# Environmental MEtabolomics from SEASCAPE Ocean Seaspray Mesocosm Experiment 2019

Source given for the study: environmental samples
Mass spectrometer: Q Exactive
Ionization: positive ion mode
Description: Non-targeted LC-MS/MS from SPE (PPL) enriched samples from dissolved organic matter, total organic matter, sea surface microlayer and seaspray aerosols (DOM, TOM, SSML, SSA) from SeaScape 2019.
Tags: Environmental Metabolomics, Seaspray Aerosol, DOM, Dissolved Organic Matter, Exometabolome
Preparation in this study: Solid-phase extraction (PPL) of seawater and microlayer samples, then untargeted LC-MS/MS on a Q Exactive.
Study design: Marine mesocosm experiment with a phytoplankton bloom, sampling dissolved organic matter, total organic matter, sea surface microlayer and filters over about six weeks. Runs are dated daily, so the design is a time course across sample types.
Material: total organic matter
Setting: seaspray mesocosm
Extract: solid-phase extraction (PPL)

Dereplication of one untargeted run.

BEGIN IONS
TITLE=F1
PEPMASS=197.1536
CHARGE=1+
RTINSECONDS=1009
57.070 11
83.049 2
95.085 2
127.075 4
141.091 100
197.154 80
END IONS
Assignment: The ion is C12H21O2+. (p = 1.00).
Peaks: 197.154 = C12H21O2+ (precursor) | 141.091 = C8H13O2+ (C4H8 lost) | 127.075 = C7H11O2+ (C5H10 lost) | 57.070 = C4H9+

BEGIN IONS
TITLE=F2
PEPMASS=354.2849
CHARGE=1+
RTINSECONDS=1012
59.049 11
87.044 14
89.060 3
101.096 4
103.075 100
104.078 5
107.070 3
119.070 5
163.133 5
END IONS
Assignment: Ion C17H40NO6+, likely [M+NH4]+ of C17H36O6; structure open. Likely class: Organooxygen compounds. (p = 0.94).
Structure candidates for C17H36O6 [M+NH4]+, most likely first: CCCCOCCOCCOCOCCOCCOCCCC, p=0.42 | other, p=0.58
Peaks: 163.133 = C8H19O3+ | 119.070 = C5H11O3+ | 103.075 = C5H11O2+ | 101.096 = C6H13O+ | 87.044 = C4H7O2+ | 59.049 = C3H7O+

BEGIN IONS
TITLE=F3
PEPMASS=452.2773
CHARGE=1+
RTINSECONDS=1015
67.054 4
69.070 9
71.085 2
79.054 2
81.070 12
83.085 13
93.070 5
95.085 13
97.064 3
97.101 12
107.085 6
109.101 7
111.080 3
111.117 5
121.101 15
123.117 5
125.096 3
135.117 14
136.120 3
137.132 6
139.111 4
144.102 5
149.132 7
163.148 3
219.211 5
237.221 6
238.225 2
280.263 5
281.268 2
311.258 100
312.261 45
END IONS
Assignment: Lipid: LPE 16:1 (C21H42NO7P, [M+H]+).
Peaks: 311.258 = C19H35O3+ | 280.263 = C18H34NO+ | 237.221 = C16H29O+ | 219.211 = C16H27+ | 149.132 = C11H17+ | 144.102 = C7H14NO2+ | 137.132 = C10H17+ | 135.117 = C10H15+ | 123.117 = C9H15+ | 121.101 = C9H13+ | 111.117 = C8H15+ | 109.101 = C8H13+ | 107.085 = C8H11+ | 97.101 = C7H13+ | 95.085 = C7H11+ | 93.070 = C7H9+ | 83.085 = C6H11+ | 81.070 = C6H9+ | 69.070 = C5H9+

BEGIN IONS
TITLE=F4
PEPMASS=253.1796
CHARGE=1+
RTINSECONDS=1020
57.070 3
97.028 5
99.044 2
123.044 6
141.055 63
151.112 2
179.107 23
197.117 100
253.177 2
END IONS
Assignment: Ion C15H25O3+, likely [M+H]+ of C15H24O3; structure open. (p = 0.95).
Structure candidates for C15H24O3 [M+H]+, most likely first: 5,7-ditert-butyl-8-oxabicyclo[3.2.1]octane-3,6-dione, CC(C)(C)C1C(=O)C2(C(C)(C)C)CC(=O)CC1O2, p=0.09 | CC(C)(C)CC(=O)C=CC=CC(=O)OC(C)(C)C (in silico), p=0.04 | other, p=0.87
Peaks: 197.117 = C11H17O3+ (C4H8 lost) | 179.107 = C11H15O2+ (C4H10O lost) | 141.055 = C7H9O3+ | 123.044 = C7H7O2+ | 97.028 = C5H5O2+

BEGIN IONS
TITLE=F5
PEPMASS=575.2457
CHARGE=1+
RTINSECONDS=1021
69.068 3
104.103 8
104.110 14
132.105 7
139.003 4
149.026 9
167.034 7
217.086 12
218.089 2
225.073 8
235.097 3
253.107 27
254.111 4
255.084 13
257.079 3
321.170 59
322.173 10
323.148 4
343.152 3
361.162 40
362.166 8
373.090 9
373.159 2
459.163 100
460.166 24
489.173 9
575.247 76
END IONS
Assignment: Ion C28H40NaO11+, likely [M+Na]+ of C28H40O11; structure open. (p = 0.95).
Peaks: 575.247 = C28H40NaO11+ (precursor) | 489.173 = C23H30NaO10+ (C5H10O lost) | 459.163 = C22H28NaO9+ | 373.090 = C17H18NaO8+ | 361.162 = C18H26NaO6+ | 323.148 = C17H23O6+ | 321.170 = C18H25O5+ | 255.084 = C10H16NaO6+ | 253.107 = C13H17O5+ | 225.073 = C9H14NaO5+ | 217.086 = C13H13O3+ | 167.034 = C8H7O4+

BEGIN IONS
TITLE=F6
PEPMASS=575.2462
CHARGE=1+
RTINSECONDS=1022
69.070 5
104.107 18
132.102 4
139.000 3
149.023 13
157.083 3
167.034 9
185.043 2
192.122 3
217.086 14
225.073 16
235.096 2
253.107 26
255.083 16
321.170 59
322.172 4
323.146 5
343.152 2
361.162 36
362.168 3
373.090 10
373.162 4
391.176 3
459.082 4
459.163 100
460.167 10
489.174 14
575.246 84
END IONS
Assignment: Ion C28H40NaO11+, likely [M+Na]+ of C28H40O11; structure open. (p = 0.95).
Peaks: 575.246 = C28H40NaO11+ (precursor) | 489.174 = C23H30NaO10+ (C5H10O lost) | 459.163 = C22H28NaO9+ | 373.162 = C19H26NaO6+ | 373.090 = C17H18NaO8+ | 361.162 = C18H26NaO6+ | 323.146 = C15H24NaO6+ | 321.170 = C18H25O5+ | 255.083 = C10H16NaO6+ | 253.107 = C13H17O5+ | 225.073 = C9H14NaO5+ | 217.086 = C13H13O3+ | 167.034 = C8H7O4+ | 149.023 = C8H5O3+ | 69.070 = C5H9+

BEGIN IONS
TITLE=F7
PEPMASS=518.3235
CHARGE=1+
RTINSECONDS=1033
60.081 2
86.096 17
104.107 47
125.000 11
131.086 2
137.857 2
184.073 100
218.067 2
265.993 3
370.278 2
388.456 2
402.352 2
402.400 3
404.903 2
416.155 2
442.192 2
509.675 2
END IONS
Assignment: Lipid: LPC 18:3 (C26H48NO7P, [M+H]+).
Peaks: 184.073 = C5H15NO4P+ | 125.000 = C2H6O4P+ | 104.107 = C5H14NO+ | 86.096 = C5H12N+

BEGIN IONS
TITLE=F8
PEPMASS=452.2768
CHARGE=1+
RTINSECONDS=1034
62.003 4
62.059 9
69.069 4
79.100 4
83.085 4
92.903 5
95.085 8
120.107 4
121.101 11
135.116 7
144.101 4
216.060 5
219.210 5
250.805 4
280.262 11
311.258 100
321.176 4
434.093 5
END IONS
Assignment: lysophosphatidylethanolamine; LPE 16:1; C21H42NO7P; [M+H]+.
Peaks: 311.258 = C19H35O3+ | 280.262 = C18H34NO+ | 219.210 = C16H27+ | 135.116 = C10H15+ | 121.101 = C9H13+ | 95.085 = C7H11+ | 83.085 = C6H11+ | 69.069 = C5H9+ | 62.059 = C2H8NO+

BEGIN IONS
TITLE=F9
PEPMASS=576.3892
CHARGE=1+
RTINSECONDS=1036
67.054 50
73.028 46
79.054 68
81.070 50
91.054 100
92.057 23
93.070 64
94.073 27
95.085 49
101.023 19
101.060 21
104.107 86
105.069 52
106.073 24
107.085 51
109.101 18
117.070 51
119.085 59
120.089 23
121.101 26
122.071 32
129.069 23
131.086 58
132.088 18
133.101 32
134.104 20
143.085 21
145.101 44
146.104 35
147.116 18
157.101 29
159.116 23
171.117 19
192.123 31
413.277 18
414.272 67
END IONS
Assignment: The ion is C33H54NO7+. (p = 0.91).
Peaks: 413.277 = C22H39NO6+• | 192.123 = C8H18NO4+ | 171.117 = C13H15+ | 159.116 = C12H15+ | 157.101 = C12H13+ | 147.116 = C11H15+ | 145.101 = C11H13+ | 143.085 = C11H11+ | 133.101 = C10H13+ | 131.086 = C10H11+ | 129.069 = C10H9+ | 121.101 = C9H13+ | 119.085 = C9H11+ | 117.070 = C9H9+ | 109.101 = C8H13+ | 107.085 = C8H11+ | 105.069 = C8H9+ | 104.107 = C5H14NO+ | 101.060 = C5H9O2+ | 101.023 = C4H5O3+ | 95.085 = C7H11+ | 93.070 = C7H9+ | 91.054 = C7H7+ | 81.070 = C6H9+ | 79.054 = C6H7+ | 73.028 = C3H5O2+ | 67.054 = C5H7+

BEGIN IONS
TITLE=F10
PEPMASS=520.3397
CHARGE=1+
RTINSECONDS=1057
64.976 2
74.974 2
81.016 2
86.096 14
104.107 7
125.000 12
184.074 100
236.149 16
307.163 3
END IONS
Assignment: Fragments are those of a lysophosphatidylcholine. Mass fits LPC 18:2, C26H50NO7P, as [M+H]+.
Peaks: 184.074 = C5H15NO4P+ | 125.000 = C2H6O4P+ | 104.107 = C5H14NO+ | 86.096 = C5H12N+

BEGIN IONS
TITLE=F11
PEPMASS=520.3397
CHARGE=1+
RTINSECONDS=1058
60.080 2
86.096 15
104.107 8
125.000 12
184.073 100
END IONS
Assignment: Lipid: LPC 18:2 (C26H50NO7P, [M+H]+).
Peaks: 184.073 = C5H15NO4P+ | 125.000 = C2H6O4P+ | 104.107 = C5H14NO+ | 86.096 = C5H12N+

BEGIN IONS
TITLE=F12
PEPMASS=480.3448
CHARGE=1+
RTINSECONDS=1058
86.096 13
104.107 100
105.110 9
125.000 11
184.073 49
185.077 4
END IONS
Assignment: The ion is C24H51NO6P+. Likely class: Glycerophospholipids. (p = 1.00).
Peaks: 184.073 = C5H15NO4P+ | 125.000 = C2H6O4P+ | 104.107 = C5H14NO+ | 86.096 = C5H12N+

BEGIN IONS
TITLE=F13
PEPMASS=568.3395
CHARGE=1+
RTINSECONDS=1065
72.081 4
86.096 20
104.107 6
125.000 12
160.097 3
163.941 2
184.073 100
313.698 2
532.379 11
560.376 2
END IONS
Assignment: LPC 22:6, C30H50NO7P, [M+H]+; lysophosphatidylcholine by its class-specific fragments.
Peaks: 184.073 = C5H15NO4P+ | 125.000 = C2H6O4P+ | 104.107 = C5H14NO+ | 86.096 = C5H12N+

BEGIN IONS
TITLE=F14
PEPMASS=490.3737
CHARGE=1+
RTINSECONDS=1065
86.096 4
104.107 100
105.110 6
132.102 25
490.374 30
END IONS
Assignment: The ion is C26H52NO7+. (p = 0.99).
Peaks: 490.374 = C26H52NO7+ (precursor) | 132.102 = C6H14NO2+ | 104.107 = C5H14NO+

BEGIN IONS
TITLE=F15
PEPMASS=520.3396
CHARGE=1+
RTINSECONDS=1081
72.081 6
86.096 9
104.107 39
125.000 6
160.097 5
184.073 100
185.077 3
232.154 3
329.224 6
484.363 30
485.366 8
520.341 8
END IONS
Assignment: [M+H]+ of LPC 18:2, C26H50NO7P (rule-based lipid annotation).
Peaks: 520.341 = C26H51NO7P+ (precursor) | 329.224 = C18H34O3P+ | 184.073 = C5H15NO4P+ | 160.097 = C7H14NO3+ | 125.000 = C2H6O4P+ | 104.107 = C5H14NO+ | 86.096 = C5H12N+ | 72.081 = C4H10N+

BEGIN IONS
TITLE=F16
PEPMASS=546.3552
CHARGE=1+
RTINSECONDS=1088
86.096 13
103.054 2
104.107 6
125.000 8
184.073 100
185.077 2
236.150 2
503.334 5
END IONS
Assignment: LPC 20:3, C28H52NO7P, [M+H]+; lysophosphatidylcholine by its class-specific fragments.
Peaks: 184.073 = C5H15NO4P+ | 125.000 = C2H6O4P+ | 104.107 = C5H14NO+ | 86.096 = C5H12N+

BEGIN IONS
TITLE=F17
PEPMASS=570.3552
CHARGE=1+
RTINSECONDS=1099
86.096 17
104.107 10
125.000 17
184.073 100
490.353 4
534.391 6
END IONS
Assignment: Fragments are those of a lysophosphatidylcholine. Mass fits LPC 22:5, C30H52NO7P, as [M+H]+.
Peaks: 184.073 = C5H15NO4P+ | 125.000 = C2H6O4P+ | 104.107 = C5H14NO+ | 86.096 = C5H12N+

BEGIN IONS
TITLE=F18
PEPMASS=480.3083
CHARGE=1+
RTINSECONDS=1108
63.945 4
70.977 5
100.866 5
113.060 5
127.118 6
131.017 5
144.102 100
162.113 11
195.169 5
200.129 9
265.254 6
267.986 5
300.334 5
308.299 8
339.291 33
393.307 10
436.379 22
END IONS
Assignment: lysophosphatidylethanolamine; LPE 18:1; C23H46NO7P; [M+H]+. The chain is known only by its carbons and double bonds.
Peaks: 200.129 = C10H18NO3+ | 162.113 = C7H16NO3+ | 144.102 = C7H14NO2+ | 113.060 = C6H9O2+
